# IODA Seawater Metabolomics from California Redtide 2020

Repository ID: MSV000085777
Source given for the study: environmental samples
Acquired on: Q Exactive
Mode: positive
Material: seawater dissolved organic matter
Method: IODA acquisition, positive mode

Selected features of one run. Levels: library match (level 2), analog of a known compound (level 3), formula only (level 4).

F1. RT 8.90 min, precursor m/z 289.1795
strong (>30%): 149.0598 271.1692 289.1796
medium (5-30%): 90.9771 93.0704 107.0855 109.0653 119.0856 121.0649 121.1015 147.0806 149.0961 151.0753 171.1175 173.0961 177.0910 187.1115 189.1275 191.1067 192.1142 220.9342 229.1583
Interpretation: Ion formula C18H25O3+; adduct and structure open.
Peak assignments: 93.0704 = C7H9+; 107.0855 = C8H11+; 109.0653 = C7H9O+; 119.0856 = C9H11+; 121.0649 = C8H9O+; 121.1015 = C9H13+; 147.0806 = C10H11O+; 149.0598 = C9H9O2+; 149.0961 = C10H13O+; 151.0753 = C9H11O2+; 171.1175 = C13H15+; 173.0961 = C12H13O+; 177.0910 = C11H13O2+; 187.1115 = C13H15O+; 189.1275 = C13H17O+; 191.1067 = C12H15O2+; 192.1142 = C12H16O2+•; 229.1583 = C16H21O+; 271.1692 = C18H23O2+; 289.1796 = precursor

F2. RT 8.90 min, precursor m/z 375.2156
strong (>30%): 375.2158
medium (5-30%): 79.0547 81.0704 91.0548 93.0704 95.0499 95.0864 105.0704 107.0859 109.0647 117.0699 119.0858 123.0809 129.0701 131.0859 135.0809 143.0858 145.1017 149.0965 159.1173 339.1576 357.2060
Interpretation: Ion formula C22H31O5+; adduct and structure open.
Peak assignments: 79.0547 = C6H7+; 81.0704 = C6H9+; 91.0548 = C7H7+; 93.0704 = C7H9+; 95.0499 = C6H7O+; 95.0864 = C7H11+; 105.0704 = C8H9+; 107.0859 = C8H11+; 109.0647 = C7H9O+; 117.0699 = C9H9+; 119.0858 = C9H11+; 123.0809 = C8H11O+; 129.0701 = C10H9+; 131.0859 = C10H11+; 135.0809 = C9H11O+; 143.0858 = C11H11+; 145.1017 = C11H13+; 149.0965 = C10H13O+; 159.1173 = C12H15+; 357.2060 = C22H29O4+; 375.2158 = precursor

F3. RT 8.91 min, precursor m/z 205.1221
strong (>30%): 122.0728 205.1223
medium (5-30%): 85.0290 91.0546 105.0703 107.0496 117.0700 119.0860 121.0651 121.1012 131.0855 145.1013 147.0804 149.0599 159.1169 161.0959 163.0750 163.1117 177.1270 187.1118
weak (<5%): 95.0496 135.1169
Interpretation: Ion formula C13H17O2+; adduct and structure open.
Peak assignments: 85.0290 = C4H5O2+; 91.0546 = C7H7+; 95.0496 = C6H7O+; 105.0703 = C8H9+; 107.0496 = C7H7O+; 117.0700 = C9H9+; 119.0860 = C9H11+; 121.0651 = C8H9O+; 121.1012 = C9H13+; 122.0728 = C8H10O+•; 131.0855 = C10H11+; 135.1169 = C10H15+; 145.1013 = C11H13+; 147.0804 = C10H11O+; 149.0599 = C9H9O2+; 159.1169 = C12H15+; 161.0959 = C11H13O+; 163.0750 = C10H11O2+; 163.1117 = C11H15O+; 177.1270 = C12H17O+; 187.1118 = C13H15O+; 205.1223 = precursor

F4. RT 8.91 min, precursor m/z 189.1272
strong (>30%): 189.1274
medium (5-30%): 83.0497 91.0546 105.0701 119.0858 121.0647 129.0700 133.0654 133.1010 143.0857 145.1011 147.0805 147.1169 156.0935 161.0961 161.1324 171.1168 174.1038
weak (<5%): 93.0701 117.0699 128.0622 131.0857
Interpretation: Ion formula C13H17O+; adduct and structure open.
Peak assignments: 83.0497 = C5H7O+; 91.0546 = C7H7+; 93.0701 = C7H9+; 105.0701 = C8H9+; 117.0699 = C9H9+; 119.0858 = C9H11+; 121.0647 = C8H9O+; 128.0622 = C10H8+•; 129.0700 = C10H9+; 131.0857 = C10H11+; 133.0654 = C9H9O+; 133.1010 = C10H13+; 143.0857 = C11H11+; 145.1011 = C11H13+; 147.0805 = C10H11O+; 147.1169 = C11H15+; 156.0935 = C12H12+•; 161.0961 = C11H13O+; 161.1324 = C12H17+; 171.1168 = C13H15+; 174.1038 = C12H14O+•; 189.1274 = precursor

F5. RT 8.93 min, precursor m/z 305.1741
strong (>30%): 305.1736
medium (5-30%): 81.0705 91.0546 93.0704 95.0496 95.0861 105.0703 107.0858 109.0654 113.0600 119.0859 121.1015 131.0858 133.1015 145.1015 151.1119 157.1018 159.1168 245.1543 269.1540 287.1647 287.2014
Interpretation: Ion formula C18H25O4+; adduct and structure open.
Peak assignments: 81.0705 = C6H9+; 91.0546 = C7H7+; 93.0704 = C7H9+; 95.0496 = C6H7O+; 95.0861 = C7H11+; 105.0703 = C8H9+; 107.0858 = C8H11+; 109.0654 = C7H9O+; 113.0600 = C6H9O2+; 119.0859 = C9H11+; 121.1015 = C9H13+; 131.0858 = C10H11+; 133.1015 = C10H13+; 145.1015 = C11H13+; 151.1119 = C10H15O+; 157.1018 = C12H13+; 159.1168 = C12H15+; 245.1543 = C16H21O2+; 269.1540 = C18H21O2+; 287.1647 = C18H23O3+; 305.1736 = precursor

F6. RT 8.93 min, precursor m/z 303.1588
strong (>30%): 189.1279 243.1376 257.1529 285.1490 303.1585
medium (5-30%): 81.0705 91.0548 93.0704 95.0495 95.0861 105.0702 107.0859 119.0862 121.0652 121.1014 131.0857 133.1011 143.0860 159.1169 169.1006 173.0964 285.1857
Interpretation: Ion formula C18H23O4+; adduct and structure open.
Peak assignments: 81.0705 = C6H9+; 91.0548 = C7H7+; 93.0704 = C7H9+; 95.0495 = C6H7O+; 95.0861 = C7H11+; 105.0702 = C8H9+; 107.0859 = C8H11+; 119.0862 = C9H11+; 121.0652 = C8H9O+; 121.1014 = C9H13+; 131.0857 = C10H11+; 133.1011 = C10H13+; 143.0860 = C11H11+; 159.1169 = C12H15+; 169.1006 = C13H13+; 173.0964 = C12H13O+; 189.1279 = C13H17O+; 243.1376 = C16H19O2+; 257.1529 = C17H21O2+; 285.1490 = C18H21O3+; 303.1585 = precursor

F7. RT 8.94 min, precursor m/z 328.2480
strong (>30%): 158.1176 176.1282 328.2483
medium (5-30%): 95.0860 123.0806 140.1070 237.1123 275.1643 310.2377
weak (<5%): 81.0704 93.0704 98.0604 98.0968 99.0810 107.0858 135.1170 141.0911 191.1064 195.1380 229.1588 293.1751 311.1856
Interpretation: C18H33NO4, [M+H]+: CC(C)CC1NC(=O)CCCCCCCC(C)OC(=O)CC1O or an isomer (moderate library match).
Peak assignments: 107.0858 = C8H11+; 123.0806 = C8H11O+; 135.1170 = C10H15+; 140.1070 = C8H14NO+; 158.1176 = C8H16NO2+; 176.1282 = C8H18NO3+; 310.2377 = C18H32NO3+; 328.2483 = precursor

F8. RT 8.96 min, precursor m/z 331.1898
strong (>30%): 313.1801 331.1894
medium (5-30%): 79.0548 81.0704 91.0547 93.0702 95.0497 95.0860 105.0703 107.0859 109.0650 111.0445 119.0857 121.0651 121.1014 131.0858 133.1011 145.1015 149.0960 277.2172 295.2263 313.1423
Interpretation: Level 3: related to the [M+H]+ ion of 4-Androsten-11beta-ol-3,17-dione, CC12CC(O)C3C(CCC4=CC(=O)CCC43C)C1CCC2=O, with +CO (+27.9949 Da). 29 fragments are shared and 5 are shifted. Likely C20H26O4, observed as [M+H]+. The link is tentative.
Peak assignments: 79.0548 = C6H7+; 81.0704 = C6H9+; 91.0547 = C7H7+; 93.0702 = C7H9+; 95.0497 = C6H7O+; 95.0860 = C7H11+; 105.0703 = C8H9+; 107.0859 = C8H11+; 109.0650 = C7H9O+; 111.0445 = C6H7O2+; 119.0857 = C9H11+; 121.0651 = C8H9O+; 121.1014 = C9H13+; 131.0858 = C10H11+; 133.1011 = C10H13+; 145.1015 = C11H13+; 149.0960 = C10H13O+; 331.1894 = precursor

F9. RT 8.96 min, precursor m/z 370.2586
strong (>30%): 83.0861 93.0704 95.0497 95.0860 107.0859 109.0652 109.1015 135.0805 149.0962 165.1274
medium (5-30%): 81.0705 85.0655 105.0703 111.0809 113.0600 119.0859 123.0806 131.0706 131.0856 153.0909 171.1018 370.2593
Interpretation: C20H36NO5+; most likely C20H32O5 as [M+NH4]+. No structure assigned.
Peak assignments: 81.0705 = C6H9+; 83.0861 = C6H11+; 85.0655 = C5H9O+; 93.0704 = C7H9+; 95.0497 = C6H7O+; 95.0860 = C7H11+; 105.0703 = C8H9+; 107.0859 = C8H11+; 109.0652 = C7H9O+; 109.1015 = C8H13+; 111.0809 = C7H11O+; 113.0600 = C6H9O2+; 119.0859 = C9H11+; 123.0806 = C8H11O+; 131.0706 = C6H11O3+; 131.0856 = C10H11+; 135.0805 = C9H11O+; 149.0962 = C10H13O+; 153.0909 = C9H13O2+; 165.1274 = C11H17O+; 171.1018 = C9H15O3+; 370.2593 = precursor

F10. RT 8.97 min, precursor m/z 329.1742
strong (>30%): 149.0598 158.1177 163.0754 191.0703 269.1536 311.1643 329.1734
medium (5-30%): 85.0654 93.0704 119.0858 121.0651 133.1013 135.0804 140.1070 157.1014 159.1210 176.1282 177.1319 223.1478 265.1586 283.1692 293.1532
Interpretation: Ion formula C20H25O4+; adduct and structure open.
Structure candidates for C20H24O4 [M+H]+, most likely first: Crocetin, CC(C=CC=C(C)C(=O)O)=CC=CC=C(C)C=CC=C(C)C(=O)O, p=24%; other, p=76%
Peak assignments: 85.0654 = C5H9O+; 93.0704 = C7H9+; 119.0858 = C9H11+; 121.0651 = C8H9O+; 133.1013 = C10H13+; 135.0804 = C9H11O+; 149.0598 = C9H9O2+; 157.1014 = C12H13+; 163.0754 = C10H11O2+; 191.0703 = C11H11O3+; 223.1478 = C17H19+; 265.1586 = C19H21O+; 269.1536 = C18H21O2+; 283.1692 = C19H23O2+; 293.1532 = C20H21O2+; 311.1643 = C20H23O3+; 329.1734 = precursor

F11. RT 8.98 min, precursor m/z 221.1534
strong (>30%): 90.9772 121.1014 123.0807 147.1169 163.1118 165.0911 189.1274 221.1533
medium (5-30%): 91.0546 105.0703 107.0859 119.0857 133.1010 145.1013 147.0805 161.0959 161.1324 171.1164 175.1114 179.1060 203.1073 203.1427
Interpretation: Ion formula C14H21O2+; adduct and structure open.
Peak assignments: 91.0546 = C7H7+; 105.0703 = C8H9+; 107.0859 = C8H11+; 119.0857 = C9H11+; 121.1014 = C9H13+; 123.0807 = C8H11O+; 133.1010 = C10H13+; 145.1013 = C11H13+; 147.0805 = C10H11O+; 147.1169 = C11H15+; 161.0959 = C11H13O+; 161.1324 = C12H17+; 163.1118 = C11H15O+; 165.0911 = C10H13O2+; 171.1164 = C13H15+; 175.1114 = C12H15O+; 179.1060 = C11H15O2+; 189.1274 = C13H17O+; 203.1427 = C14H19O+; 221.1533 = precursor

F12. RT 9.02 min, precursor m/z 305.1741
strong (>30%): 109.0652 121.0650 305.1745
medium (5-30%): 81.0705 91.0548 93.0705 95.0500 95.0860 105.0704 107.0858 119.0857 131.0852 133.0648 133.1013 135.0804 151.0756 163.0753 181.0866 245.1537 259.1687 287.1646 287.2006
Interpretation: Ion formula C18H25O4+; adduct and structure open.
Peak assignments: 81.0705 = C6H9+; 91.0548 = C7H7+; 93.0705 = C7H9+; 95.0500 = C6H7O+; 95.0860 = C7H11+; 105.0704 = C8H9+; 107.0858 = C8H11+; 109.0652 = C7H9O+; 119.0857 = C9H11+; 121.0650 = C8H9O+; 131.0852 = C10H11+; 133.0648 = C9H9O+; 133.1013 = C10H13+; 135.0804 = C9H11O+; 151.0756 = C9H11O2+; 163.0753 = C10H11O2+; 181.0866 = C10H13O3+; 245.1537 = C16H21O2+; 259.1687 = C17H23O2+; 287.1646 = C18H23O3+; 305.1745 = precursor

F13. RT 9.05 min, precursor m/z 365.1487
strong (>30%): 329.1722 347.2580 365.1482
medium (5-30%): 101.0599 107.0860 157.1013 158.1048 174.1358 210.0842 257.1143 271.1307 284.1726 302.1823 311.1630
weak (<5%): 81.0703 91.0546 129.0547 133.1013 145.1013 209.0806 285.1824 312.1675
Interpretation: C18H27ClNaO4+; most likely C18H27ClO4 as [M+Na]+. No structure assigned.
Peak assignments: 81.0703 = C6H9+; 91.0546 = C7H7+; 101.0599 = C5H9O2+; 107.0860 = C8H11+; 129.0547 = C6H9O3+; 133.1013 = C10H13+; 145.1013 = C11H13+; 157.1013 = C12H13+; 209.0806 = C11H13O4+; 257.1143 = C14H18NaO3+; 271.1307 = C15H20NaO3+; 285.1824 = C17H26NaO2+; 329.1722 = C18H26NaO4+; 365.1482 = precursor

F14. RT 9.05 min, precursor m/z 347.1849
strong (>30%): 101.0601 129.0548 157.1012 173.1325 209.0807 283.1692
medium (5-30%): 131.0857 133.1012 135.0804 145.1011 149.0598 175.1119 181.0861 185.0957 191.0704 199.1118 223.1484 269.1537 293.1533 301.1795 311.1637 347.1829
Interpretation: Ion formula C20H27O5+; adduct and structure open.
Peak assignments: 101.0601 = C5H9O2+; 129.0548 = C6H9O3+; 131.0857 = C10H11+; 133.1012 = C10H13+; 135.0804 = C9H11O+; 145.1011 = C11H13+; 149.0598 = C9H9O2+; 157.1012 = C12H13+; 173.1325 = C13H17+; 175.1119 = C12H15O+; 181.0861 = C10H13O3+; 185.0957 = C13H13O+; 191.0704 = C11H11O3+; 199.1118 = C14H15O+; 209.0807 = C11H13O4+; 223.1484 = C17H19+; 269.1537 = C18H21O2+; 283.1692 = C19H23O2+; 293.1533 = C20H21O2+; 301.1795 = C19H25O3+; 311.1637 = C20H23O3+; 347.1829 = precursor

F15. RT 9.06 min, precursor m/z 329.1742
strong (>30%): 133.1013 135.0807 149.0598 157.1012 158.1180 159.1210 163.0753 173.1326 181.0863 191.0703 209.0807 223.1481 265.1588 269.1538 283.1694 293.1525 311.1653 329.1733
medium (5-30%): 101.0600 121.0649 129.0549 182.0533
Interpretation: Ion formula C20H25O4+; adduct and structure open.
Structure candidates for C20H24O4 [M+H]+, most likely first: Crocetin, CC(C=CC=C(C)C(=O)O)=CC=CC=C(C)C=CC=C(C)C(=O)O, p=24%; other, p=76%
Peak assignments: 101.0600 = C5H9O2+; 121.0649 = C8H9O+; 129.0549 = C6H9O3+; 133.1013 = C10H13+; 135.0807 = C9H11O+; 149.0598 = C9H9O2+; 157.1012 = C12H13+; 163.0753 = C10H11O2+; 173.1326 = C13H17+; 181.0863 = C10H13O3+; 191.0703 = C11H11O3+; 209.0807 = C11H13O4+; 223.1481 = C17H19+; 265.1588 = C19H21O+; 269.1538 = C18H21O2+; 283.1694 = C19H23O2+; 311.1653 = C20H23O3+; 329.1733 = precursor

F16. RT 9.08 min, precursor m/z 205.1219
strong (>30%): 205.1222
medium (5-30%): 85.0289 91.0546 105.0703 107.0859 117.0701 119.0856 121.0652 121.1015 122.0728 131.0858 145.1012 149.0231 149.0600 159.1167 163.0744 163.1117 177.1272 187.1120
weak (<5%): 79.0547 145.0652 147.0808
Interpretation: Ion formula C13H17O2+; adduct and structure open.
Peak assignments: 79.0547 = C6H7+; 85.0289 = C4H5O2+; 91.0546 = C7H7+; 105.0703 = C8H9+; 107.0859 = C8H11+; 117.0701 = C9H9+; 119.0856 = C9H11+; 121.0652 = C8H9O+; 121.1015 = C9H13+; 122.0728 = C8H10O+•; 131.0858 = C10H11+; 145.0652 = C10H9O+; 145.1012 = C11H13+; 147.0808 = C10H11O+; 149.0600 = C9H9O2+; 159.1167 = C12H15+; 163.1117 = C11H15O+; 177.1272 = C12H17O+; 187.1120 = C13H15O+; 205.1222 = precursor

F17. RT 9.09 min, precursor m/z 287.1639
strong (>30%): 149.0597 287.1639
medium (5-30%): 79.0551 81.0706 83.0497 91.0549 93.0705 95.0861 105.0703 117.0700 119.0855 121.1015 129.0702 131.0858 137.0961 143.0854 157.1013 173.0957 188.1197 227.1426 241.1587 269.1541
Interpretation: Ion formula C18H23O3+; adduct and structure open.
Peak assignments: 79.0551 = C6H7+; 81.0706 = C6H9+; 83.0497 = C5H7O+; 91.0549 = C7H7+; 93.0705 = C7H9+; 95.0861 = C7H11+; 105.0703 = C8H9+; 117.0700 = C9H9+; 119.0855 = C9H11+; 121.1015 = C9H13+; 129.0702 = C10H9+; 131.0858 = C10H11+; 137.0961 = C9H13O+; 143.0854 = C11H11+; 149.0597 = C9H9O2+; 157.1013 = C12H13+; 173.0957 = C12H13O+; 188.1197 = C13H16O+•; 227.1426 = C16H19O+; 241.1587 = C17H21O+; 269.1541 = C18H21O2+; 287.1639 = precursor

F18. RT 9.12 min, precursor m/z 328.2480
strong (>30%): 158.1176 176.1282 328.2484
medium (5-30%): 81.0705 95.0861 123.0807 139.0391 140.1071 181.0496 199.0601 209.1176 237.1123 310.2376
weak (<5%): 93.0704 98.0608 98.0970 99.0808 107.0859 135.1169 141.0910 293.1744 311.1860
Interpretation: C18H33NO4, [M+H]+: CC(C)CC1NC(=O)CCCCCCCC(C)OC(=O)CC1O or an isomer (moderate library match).
Peak assignments: 107.0859 = C8H11+; 123.0807 = C8H11O+; 135.1169 = C10H15+; 140.1071 = C8H14NO+; 158.1176 = C8H16NO2+; 176.1282 = C8H18NO3+; 310.2376 = C18H32NO3+; 328.2484 = precursor

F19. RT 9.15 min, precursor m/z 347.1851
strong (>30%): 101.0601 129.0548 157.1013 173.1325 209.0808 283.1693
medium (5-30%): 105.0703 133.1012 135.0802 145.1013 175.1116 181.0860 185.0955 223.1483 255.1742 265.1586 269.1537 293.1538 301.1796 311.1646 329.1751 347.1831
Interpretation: Ion formula C20H27O5+; adduct and structure open.
Peak assignments: 101.0601 = C5H9O2+; 105.0703 = C8H9+; 129.0548 = C6H9O3+; 133.1012 = C10H13+; 135.0802 = C9H11O+; 145.1013 = C11H13+; 157.1013 = C12H13+; 173.1325 = C13H17+; 175.1116 = C12H15O+; 181.0860 = C10H13O3+; 185.0955 = C13H13O+; 209.0808 = C11H13O4+; 223.1483 = C17H19+; 255.1742 = C18H23O+; 265.1586 = C19H21O+; 269.1537 = C18H21O2+; 283.1693 = C19H23O2+; 293.1538 = C20H21O2+; 301.1796 = C19H25O3+; 311.1646 = C20H23O3+; 329.1751 = C20H25O4+; 347.1831 = precursor

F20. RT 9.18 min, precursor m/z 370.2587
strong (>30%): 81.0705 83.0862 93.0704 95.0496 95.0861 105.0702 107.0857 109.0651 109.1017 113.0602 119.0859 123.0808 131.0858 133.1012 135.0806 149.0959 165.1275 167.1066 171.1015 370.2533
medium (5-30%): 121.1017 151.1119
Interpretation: Ion formula C20H36NO5+; adduct and structure open.
Peak assignments: 81.0705 = C6H9+; 83.0862 = C6H11+; 93.0704 = C7H9+; 95.0496 = C6H7O+; 95.0861 = C7H11+; 105.0702 = C8H9+; 107.0857 = C8H11+; 109.0651 = C7H9O+; 109.1017 = C8H13+; 113.0602 = C6H9O2+; 119.0859 = C9H11+; 121.1017 = C9H13+; 123.0808 = C8H11O+; 131.0858 = C10H11+; 133.1012 = C10H13+; 135.0806 = C9H11O+; 149.0959 = C10H13O+; 151.1119 = C10H15O+; 165.1275 = C11H17O+; 167.1066 = C10H15O2+; 171.1015 = C9H15O3+
